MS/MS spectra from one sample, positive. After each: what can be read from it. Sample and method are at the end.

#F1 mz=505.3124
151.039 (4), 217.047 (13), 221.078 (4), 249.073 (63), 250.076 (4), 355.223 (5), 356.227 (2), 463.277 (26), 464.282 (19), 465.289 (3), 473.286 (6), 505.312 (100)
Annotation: C27H46NaO7+; most likely C27H46O7 as [M+Na]+. No structure assigned. It comes off at 509 s.
Peak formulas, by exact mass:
  151.039 C8H7O3+
  217.047 C10H10NaO4+
  221.078 C10H14NaO4+
  249.073 C11H14NaO5+
  355.223 C21H32NaO3+
  473.286 C26H42NaO6+ (loss of CH4O)
  505.312 C27H46NaO7+ precursor

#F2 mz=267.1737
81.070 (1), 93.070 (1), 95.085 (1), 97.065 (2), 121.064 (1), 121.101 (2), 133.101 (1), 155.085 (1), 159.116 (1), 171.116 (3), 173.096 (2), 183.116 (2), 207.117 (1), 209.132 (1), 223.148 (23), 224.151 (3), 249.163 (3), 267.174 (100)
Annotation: Composition C19H23O+; not identified further. It comes off at 461 s.
Peak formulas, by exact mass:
  95.085 C7H11+
  97.065 C6H9O+
  155.085 C12H11+
  171.116 C13H15+ (loss of C6H8O)
  173.096 C12H13O+ (loss of C7H10)
  183.116 C14H15+ (loss of C5H8O)
  223.148 C17H19+ (loss of C2H4O)
  249.163 C19H21+ (loss of H2O)
  267.174 C19H23O+ precursor

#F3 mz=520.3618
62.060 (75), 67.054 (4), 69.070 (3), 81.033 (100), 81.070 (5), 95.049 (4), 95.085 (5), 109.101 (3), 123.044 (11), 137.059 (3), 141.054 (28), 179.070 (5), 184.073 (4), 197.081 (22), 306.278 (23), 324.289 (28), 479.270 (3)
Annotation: Formula only (level 4): ion C30H50NO6+; adduct uncertain. It comes off at 468 s.
Peak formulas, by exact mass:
  62.060 C2H8NO+
  81.033 C5H5O+
  81.070 C6H9+
  95.085 C7H11+
  123.044 C7H7O2+
  141.054 C7H9O3+
  179.070 C10H11O3+
  197.081 C10H13O4+
  306.278 C20H36NO+
  324.289 C20H38NO2+

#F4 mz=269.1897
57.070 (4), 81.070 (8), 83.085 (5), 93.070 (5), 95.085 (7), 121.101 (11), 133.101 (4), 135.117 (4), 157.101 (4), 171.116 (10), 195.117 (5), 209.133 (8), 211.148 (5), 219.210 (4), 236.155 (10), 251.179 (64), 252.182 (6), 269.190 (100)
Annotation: Composition C19H25O+; not identified further. It comes off at 467 s.
Peak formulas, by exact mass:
  57.070 C4H9+
  81.070 C6H9+
  83.085 C6H11+
  93.070 C7H9+
  95.085 C7H11+
  133.101 C10H13+
  135.117 C10H15+
  157.101 C12H13+
  171.116 C13H15+ (loss of C6H10O)
  195.117 C15H15+ (loss of C4H10O)
  209.133 C16H17+ (loss of C3H8O)
  211.148 C16H19+ (loss of C3H6O)
  236.155 C18H20+•
  251.179 C19H23+ (loss of H2O)
  269.190 C19H25O+ precursor

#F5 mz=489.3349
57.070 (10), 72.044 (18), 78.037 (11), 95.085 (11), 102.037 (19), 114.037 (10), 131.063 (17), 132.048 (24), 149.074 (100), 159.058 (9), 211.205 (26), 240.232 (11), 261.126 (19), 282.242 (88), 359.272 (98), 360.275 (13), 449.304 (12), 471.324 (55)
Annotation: C25H49N2O5S+; most likely C25H48N2O5S as [M+H]+. No structure assigned. Likely class: Fatty Acyls. It comes off at 445 s.
Peak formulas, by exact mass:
  57.070 C4H9+
  72.044 C3H6NO+
  78.037 C2H8NS+
  95.085 C7H11+
  102.037 C4H8NS+
  114.037 C5H8NS+
  131.063 C5H11N2S+
  132.048 C5H10NOS+
  149.074 C5H13N2OS+
  159.058 C6H11N2OS+
  211.205 C14H27O+
  240.232 C15H30NO+
  282.242 C17H32NO2+
  359.272 C19H39N2O2S+
  449.304 C22H45N2O5S+ (loss of C3H4)
  471.324 C25H47N2O4S+ (loss of H2O)
Ranked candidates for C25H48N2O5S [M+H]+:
  CCCCCCCCCCCCCC(=O)SCCNC(=O)CCNC(=O)C(O)C(C)(C)CO (in silico) (0.12)
  something else (0.88)

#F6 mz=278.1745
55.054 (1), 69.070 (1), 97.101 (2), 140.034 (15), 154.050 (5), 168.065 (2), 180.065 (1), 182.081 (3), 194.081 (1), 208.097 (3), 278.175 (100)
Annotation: [M+H]+ of 2-hydroxy-6,6a,8,10-tetramethyl-6,7,8,9,10,10a-hexahydroisochromeno[4,3-c]pyridin-1-one (C16H23NO3); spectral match. CC1CC(C)C2c3c(ccn(O)c3=O)OC(C)C2(C)C1. Compound class: Organoheterocyclic compounds / Benzopyrans. It comes off at 593 s.
Peak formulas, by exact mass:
  140.034 C6H6NO3+
  154.050 C7H8NO3+
  168.065 C8H10NO3+
  180.065 C9H10NO3+ (loss of C7H14)
  182.081 C9H12NO3+ (loss of C7H12)
  194.081 C10H12NO3+ (loss of C6H12)
  208.097 C11H14NO3+ (loss of C5H10)
  278.175 C16H24NO3+ precursor

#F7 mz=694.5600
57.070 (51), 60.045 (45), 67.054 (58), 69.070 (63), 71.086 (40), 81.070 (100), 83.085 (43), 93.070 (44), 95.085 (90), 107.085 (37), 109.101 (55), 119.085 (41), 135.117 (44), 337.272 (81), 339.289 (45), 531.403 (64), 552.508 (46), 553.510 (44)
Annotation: Formula C41H75NO7 ([M+H]+), rings plus double bonds: 5. No structure assigned. It comes off at 573 s.
Peak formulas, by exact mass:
  57.070 C4H9+
  60.045 C2H6NO+
  67.054 C5H7+
  69.070 C5H9+
  71.086 C5H11+
  81.070 C6H9+
  83.085 C6H11+
  93.070 C7H9+
  95.085 C7H11+
  107.085 C8H11+
  109.101 C8H13+
  119.085 C9H11+
  135.117 C10H15+
  337.272 C21H37O3+
  339.289 C21H39O3+

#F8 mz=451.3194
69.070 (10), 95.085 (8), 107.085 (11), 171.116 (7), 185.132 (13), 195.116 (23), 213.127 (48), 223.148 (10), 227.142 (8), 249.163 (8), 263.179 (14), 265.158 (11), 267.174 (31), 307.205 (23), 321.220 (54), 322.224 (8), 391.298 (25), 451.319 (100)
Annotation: Best ion formula, uncertain: C30H43O3+. It comes off at 523 s.
Peak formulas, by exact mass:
  69.070 C5H9+
  95.085 C7H11+
  107.085 C8H11+
  171.116 C13H15+
  185.132 C14H17+
  195.116 C15H15+
  213.127 C15H17O+
  223.148 C17H19+
  227.142 C16H19O+
  249.163 C19H21+
  263.179 C20H23+
  265.158 C19H21O+
  267.174 C19H23O+
  307.205 C22H27O+
  321.220 C23H29O+
  391.298 C28H39O+ (loss of C2H4O2)
  451.319 C30H43O3+ precursor

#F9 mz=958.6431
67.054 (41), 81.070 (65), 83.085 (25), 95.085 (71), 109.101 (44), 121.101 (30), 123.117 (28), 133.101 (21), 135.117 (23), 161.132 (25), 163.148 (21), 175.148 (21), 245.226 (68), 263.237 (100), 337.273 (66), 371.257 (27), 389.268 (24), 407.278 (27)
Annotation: [M+NH4]+ of DGDG 18:2_18:2, C51H88O15 (rule-based lipid annotation). Double-bond positions are not determined. It comes off at 564 s.
Peak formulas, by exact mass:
  67.054 C5H7+
  81.070 C6H9+
  83.085 C6H11+
  95.085 C7H11+
  109.101 C8H13+
  123.117 C9H15+
  133.101 C10H13+
  135.117 C10H15+
  161.132 C12H17+
  163.148 C12H19+
  175.148 C13H19+
  245.226 C18H29+
  263.237 C18H31O+
  337.273 C21H37O3+
  371.257 C24H35O3+
  389.268 C24H37O4+
  407.278 C24H39O5+

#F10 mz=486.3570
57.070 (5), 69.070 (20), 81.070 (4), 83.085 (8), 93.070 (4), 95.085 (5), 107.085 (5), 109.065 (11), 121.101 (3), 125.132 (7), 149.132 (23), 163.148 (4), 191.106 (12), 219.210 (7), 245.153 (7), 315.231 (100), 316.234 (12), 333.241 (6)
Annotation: Best ion formula, uncertain: C30H48NO4+. Another ion of the same compound would help confirm this. It comes off at 511 s.
Peak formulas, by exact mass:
  57.070 C4H9+
  69.070 C5H9+
  83.085 C6H11+
  93.070 C7H9+
  95.085 C7H11+
  107.085 C8H11+
  109.065 C7H9O+
  125.132 C9H17+
  149.132 C11H17+
  191.106 C12H15O2+
  219.210 C16H27+
  245.153 C16H21O2+
  315.231 C21H31O2+
  333.241 C21H33O3+

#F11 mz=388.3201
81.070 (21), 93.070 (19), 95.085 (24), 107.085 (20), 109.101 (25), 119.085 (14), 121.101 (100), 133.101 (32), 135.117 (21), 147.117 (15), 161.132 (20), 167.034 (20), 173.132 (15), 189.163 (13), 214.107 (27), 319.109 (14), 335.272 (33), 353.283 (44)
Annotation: C25H42NO2+; most likely C25H38O2 as [M+NH4]+. No structure assigned. It comes off at 463 s.
Peak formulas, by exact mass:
  81.070 C6H9+
  93.070 C7H9+
  95.085 C7H11+
  107.085 C8H11+
  109.101 C8H13+
  119.085 C9H11+
  133.101 C10H13+
  135.117 C10H15+
  147.117 C11H15+
  161.132 C12H17+
  173.132 C13H17+
  189.163 C14H21+
  335.272 C25H35+ (loss of 2 H2O + NH3)
  353.283 C25H37O+ (loss of H2O + NH3)

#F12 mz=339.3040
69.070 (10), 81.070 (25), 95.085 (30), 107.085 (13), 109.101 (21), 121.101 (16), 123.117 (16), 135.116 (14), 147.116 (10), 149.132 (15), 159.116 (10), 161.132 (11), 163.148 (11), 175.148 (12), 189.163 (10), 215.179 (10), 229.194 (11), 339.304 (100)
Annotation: Best ion formula, uncertain: C25H39+. It comes off at 460 s.
Peak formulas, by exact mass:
  69.070 C5H9+
  81.070 C6H9+
  95.085 C7H11+
  107.085 C8H11+
  109.101 C8H13+
  123.117 C9H15+
  135.116 C10H15+
  147.116 C11H15+
  149.132 C11H17+
  159.116 C12H15+
  161.132 C12H17+
  163.148 C12H19+
  175.148 C13H19+
  189.163 C14H21+
  215.179 C16H23+
  229.194 C17H25+
  339.304 C25H39+ precursor

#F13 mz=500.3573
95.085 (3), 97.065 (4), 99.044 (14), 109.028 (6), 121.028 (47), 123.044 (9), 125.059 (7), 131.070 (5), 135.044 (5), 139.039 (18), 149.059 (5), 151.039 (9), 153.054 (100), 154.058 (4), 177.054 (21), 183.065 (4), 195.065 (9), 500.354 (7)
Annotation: C27H50NO7+; most likely C27H46O7 as [M+NH4]+. No structure assigned. It comes off at 509 s.
Peak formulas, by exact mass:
  97.065 C6H9O+
  99.044 C5H7O2+
  109.028 C6H5O2+
  121.028 C7H5O2+
  123.044 C7H7O2+
  125.059 C7H9O2+
  131.070 C6H11O3+
  135.044 C8H7O2+
  139.039 C7H7O3+
  149.059 C9H9O2+
  151.039 C8H7O3+
  153.054 C8H9O3+
  177.054 C10H9O3+
  195.065 C10H11O4+
  500.354 C27H50NO7+ precursor

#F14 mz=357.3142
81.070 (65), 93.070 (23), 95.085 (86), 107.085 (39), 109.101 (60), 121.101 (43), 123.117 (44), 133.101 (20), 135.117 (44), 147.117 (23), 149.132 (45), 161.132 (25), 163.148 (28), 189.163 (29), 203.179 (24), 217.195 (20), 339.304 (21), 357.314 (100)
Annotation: Composition C25H41O+; not identified further. It comes off at 458 s.
Peak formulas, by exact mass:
  81.070 C6H9+
  93.070 C7H9+
  95.085 C7H11+
  107.085 C8H11+
  109.101 C8H13+
  123.117 C9H15+
  133.101 C10H13+
  135.117 C10H15+
  147.117 C11H15+
  149.132 C11H17+
  161.132 C12H17+
  163.148 C12H19+
  189.163 C14H21+
  203.179 C15H23+
  217.195 C16H25+
  339.304 C25H39+ (loss of H2O)
  357.314 C25H41O+ precursor

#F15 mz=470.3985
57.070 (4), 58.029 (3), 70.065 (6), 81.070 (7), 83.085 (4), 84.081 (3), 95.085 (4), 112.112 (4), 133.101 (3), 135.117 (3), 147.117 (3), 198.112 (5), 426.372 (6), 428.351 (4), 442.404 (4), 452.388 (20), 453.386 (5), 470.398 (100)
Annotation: Composition C31H52NO2+; not identified further. It comes off at 635 s.
Peak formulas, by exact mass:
  57.070 C4H9+
  58.029 C2H4NO+
  70.065 C4H8N+
  81.070 C6H9+
  83.085 C6H11+
  84.081 C5H10N+
  95.085 C7H11+
  112.112 C7H14N+
  133.101 C10H13+
  135.117 C10H15+
  147.117 C11H15+
  426.372 C29H48NO+ (loss of C2H4O)
  428.351 C28H46NO2+ (loss of C3H6)
  442.404 C30H52NO+ (loss of CO)
  452.388 C31H50NO+ (loss of H2O)
  470.398 C31H52NO2+ precursor

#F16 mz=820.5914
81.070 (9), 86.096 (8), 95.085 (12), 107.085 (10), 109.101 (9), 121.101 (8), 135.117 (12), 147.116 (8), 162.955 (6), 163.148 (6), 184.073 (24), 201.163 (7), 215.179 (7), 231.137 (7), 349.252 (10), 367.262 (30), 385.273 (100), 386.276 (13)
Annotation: C47H82NO10+; most likely C47H78O10 as [M+NH4]+. No structure assigned. It comes off at 552 s.
Peak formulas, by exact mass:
  81.070 C6H9+
  95.085 C7H11+
  107.085 C8H11+
  109.101 C8H13+
  135.117 C10H15+
  147.116 C11H15+
  163.148 C12H19+
  184.073 C9H12O4+•
  201.163 C15H21+
  215.179 C16H23+
  231.137 C15H19O2+
  349.252 C25H33O+
  367.262 C25H35O2+
  385.273 C25H37O3+

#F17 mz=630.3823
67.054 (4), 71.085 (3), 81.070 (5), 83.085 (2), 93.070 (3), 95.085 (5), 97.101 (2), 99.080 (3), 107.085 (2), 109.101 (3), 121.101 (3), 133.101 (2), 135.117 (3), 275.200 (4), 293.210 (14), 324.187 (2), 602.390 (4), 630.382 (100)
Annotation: C31H53N5NaO7+; most likely C31H53N5O7 as [M+Na]+. No structure assigned. Another ion of the same compound would help confirm this. It comes off at 596 s.
Peak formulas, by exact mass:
  67.054 C5H7+
  71.085 C5H11+
  81.070 C6H9+
  83.085 C6H11+
  93.070 C7H9+
  95.085 C7H11+
  97.101 C7H13+
  99.080 C6H11O+
  107.085 C8H11+
  109.101 C8H13+
  133.101 C10H13+
  135.117 C10H15+
  275.200 C18H27O2+
  293.210 C18H29O3+
  324.187 C11H26N5O6+
  602.390 C30H53N5NaO6+ (loss of CO)
  630.382 C31H53N5NaO7+ precursor

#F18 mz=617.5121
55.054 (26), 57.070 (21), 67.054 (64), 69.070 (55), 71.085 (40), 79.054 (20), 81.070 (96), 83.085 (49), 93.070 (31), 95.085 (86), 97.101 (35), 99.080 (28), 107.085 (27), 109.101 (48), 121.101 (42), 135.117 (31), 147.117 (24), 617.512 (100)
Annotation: Best ion formula, uncertain: C39H69O5+. It comes off at 637 s.
Peak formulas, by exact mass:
  55.054 C4H7+
  57.070 C4H9+
  67.054 C5H7+
  69.070 C5H9+
  71.085 C5H11+
  79.054 C6H7+
  81.070 C6H9+
  83.085 C6H11+
  93.070 C7H9+
  95.085 C7H11+
  97.101 C7H13+
  99.080 C6H11O+
  107.085 C8H11+
  109.101 C8H13+
  135.117 C10H15+
  147.117 C11H15+
  617.512 C39H69O5+ precursor

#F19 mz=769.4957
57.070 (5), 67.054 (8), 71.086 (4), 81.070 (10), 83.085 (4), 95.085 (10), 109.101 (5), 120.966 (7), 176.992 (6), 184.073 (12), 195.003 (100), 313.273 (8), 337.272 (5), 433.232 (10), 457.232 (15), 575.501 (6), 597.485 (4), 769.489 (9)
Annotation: C40H75NaO10P+; most likely C40H75O10P as [M+Na]+. No structure assigned. Likely class: Glycerophospholipids. It comes off at 721 s.
Peak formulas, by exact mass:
  57.070 C4H9+
  67.054 C5H7+
  71.086 C5H11+
  81.070 C6H9+
  95.085 C7H11+
  109.101 C8H13+
  176.992 C3H7NaO5P+
  184.073 C9H12O4+•
  195.003 C3H9NaO6P+
  313.273 C19H37O3+
  337.272 C21H37O3+
  433.232 C19H39NaO7P+
  457.232 C21H39NaO7P+
  769.489 C40H75NaO10P+ precursor

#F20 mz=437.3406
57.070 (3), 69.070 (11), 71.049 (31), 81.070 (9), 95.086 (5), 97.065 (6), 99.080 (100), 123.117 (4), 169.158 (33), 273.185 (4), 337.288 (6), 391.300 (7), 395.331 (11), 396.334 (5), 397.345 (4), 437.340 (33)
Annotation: Best ion formula, uncertain: C30H45O2+. It comes off at 606 s.
Peak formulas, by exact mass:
  69.070 C5H9+
  71.049 C4H7O+
  81.070 C6H9+
  95.086 C7H11+
  97.065 C6H9O+
  99.080 C6H11O+
  169.158 C11H21O+
  273.185 C18H25O2+
  337.288 C25H37+
  391.300 C28H39O+ (loss of C2H6O)
  395.331 C28H43O+ (loss of C2H2O)
  437.340 C30H45O2+ precursor

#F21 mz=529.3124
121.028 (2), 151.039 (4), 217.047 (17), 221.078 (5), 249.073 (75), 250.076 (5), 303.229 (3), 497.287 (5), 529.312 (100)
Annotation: C29H46NaO7+; most likely C29H46O7 as [M+Na]+. No structure assigned. It comes off at 491 s.
Peak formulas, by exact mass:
  151.039 C8H7O3+
  217.047 C10H10NaO4+
  221.078 C10H14NaO4+
  249.073 C11H14NaO5+
  497.287 C28H42NaO6+ (loss of CH4O)
  529.312 C29H46NaO7+ precursor

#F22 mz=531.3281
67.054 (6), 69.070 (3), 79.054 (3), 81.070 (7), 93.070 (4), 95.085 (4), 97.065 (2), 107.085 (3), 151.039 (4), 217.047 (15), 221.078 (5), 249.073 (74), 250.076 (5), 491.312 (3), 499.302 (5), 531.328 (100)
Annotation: C29H48NaO7+; most likely C29H48O7 as [M+Na]+. No structure assigned. It comes off at 516 s.
Peak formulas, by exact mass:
  67.054 C5H7+
  81.070 C6H9+
  93.070 C7H9+
  95.085 C7H11+
  151.039 C8H7O3+
  217.047 C10H10NaO4+
  221.078 C10H14NaO4+
  249.073 C11H14NaO5+
  499.302 C28H44NaO6+ (loss of CH4O)
  531.328 C29H48NaO7+ precursor

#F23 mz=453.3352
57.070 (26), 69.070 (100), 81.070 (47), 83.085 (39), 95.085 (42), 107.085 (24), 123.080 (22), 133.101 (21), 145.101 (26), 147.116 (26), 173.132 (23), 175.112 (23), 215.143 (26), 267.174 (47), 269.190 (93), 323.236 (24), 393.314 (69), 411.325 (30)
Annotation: Composition C30H45O3+; not identified further. Likely class: Steroids and steroid derivatives. It comes off at 534 s.
Peak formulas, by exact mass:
  57.070 C4H9+
  69.070 C5H9+
  81.070 C6H9+
  83.085 C6H11+
  95.085 C7H11+
  107.085 C8H11+
  123.080 C8H11O+
  133.101 C10H13+
  145.101 C11H13+
  147.116 C11H15+
  173.132 C13H17+
  175.112 C12H15O+
  215.143 C15H19O+
  267.174 C19H23O+
  269.190 C19H25O+
  323.236 C23H31O+
  393.314 C28H41O+ (loss of C2H4O2)
  411.325 C28H43O2+ (loss of C2H2O)

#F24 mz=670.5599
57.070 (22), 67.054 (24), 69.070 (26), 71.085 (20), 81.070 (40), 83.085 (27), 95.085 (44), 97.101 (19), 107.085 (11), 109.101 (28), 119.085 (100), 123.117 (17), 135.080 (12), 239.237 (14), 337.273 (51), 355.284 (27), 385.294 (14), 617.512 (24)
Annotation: Composition C39H76NO7+; not identified further. It comes off at 588 s.
Peak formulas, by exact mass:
  57.070 C4H9+
  67.054 C5H7+
  69.070 C5H9+
  71.085 C5H11+
  81.070 C6H9+
  83.085 C6H11+
  95.085 C7H11+
  97.101 C7H13+
  107.085 C8H11+
  109.101 C8H13+
  119.085 C9H11+
  123.117 C9H15+
  135.080 C9H11O+
  239.237 C16H31O+
  337.273 C21H37O3+
  355.284 C21H39O4+
  385.294 C22H41O5+
  617.512 C39H69O5+ (loss of 2 H2O + NH3)

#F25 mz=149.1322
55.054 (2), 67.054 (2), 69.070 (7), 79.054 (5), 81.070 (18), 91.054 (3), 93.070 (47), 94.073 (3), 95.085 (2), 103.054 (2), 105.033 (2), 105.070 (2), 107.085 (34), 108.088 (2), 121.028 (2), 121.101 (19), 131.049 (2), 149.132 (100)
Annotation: Composition C11H17+; not identified further. It comes off at 555 s.
Peak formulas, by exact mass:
  55.054 C4H7+ (loss of C7H10)
  69.070 C5H9+ (loss of C6H8)
  79.054 C6H7+ (loss of C5H10)
  81.070 C6H9+ (loss of C5H8)
  91.054 C7H7+ (loss of C4H10)
  93.070 C7H9+ (loss of C4H8)
  107.085 C8H11+ (loss of C3H6)
  149.132 C11H17+ precursor

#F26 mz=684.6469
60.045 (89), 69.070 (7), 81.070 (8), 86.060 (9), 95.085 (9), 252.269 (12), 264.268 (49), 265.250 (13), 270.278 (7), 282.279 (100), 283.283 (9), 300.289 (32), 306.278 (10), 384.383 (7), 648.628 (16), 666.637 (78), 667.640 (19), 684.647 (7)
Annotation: Composition C42H86NO5+; not identified further. Likely class: Sphingolipids. It comes off at 558 s.
Peak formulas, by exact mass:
  60.045 C2H6NO+
  69.070 C5H9+
  81.070 C6H9+
  86.060 C4H8NO+
  95.085 C7H11+
  252.269 C17H34N+
  264.268 C18H34N+
  270.278 C17H36NO+
  282.279 C18H36NO+
  300.289 C18H38NO2+
  306.278 C20H36NO+
  384.383 C24H50NO2+
  648.628 C42H82NO3+ (loss of 2 H2O)
  666.637 C42H84NO4+ (loss of H2O)
  684.647 C42H86NO5+ precursor

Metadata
Organism or sample type: Alternaria
Mass spectrometer: Q Exactive
Extract: ethyl acetate
Method: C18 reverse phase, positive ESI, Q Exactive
Material: fungal culture extract
Time: 3 weeks
Title: Chemical and Genetic Fungal Diversity
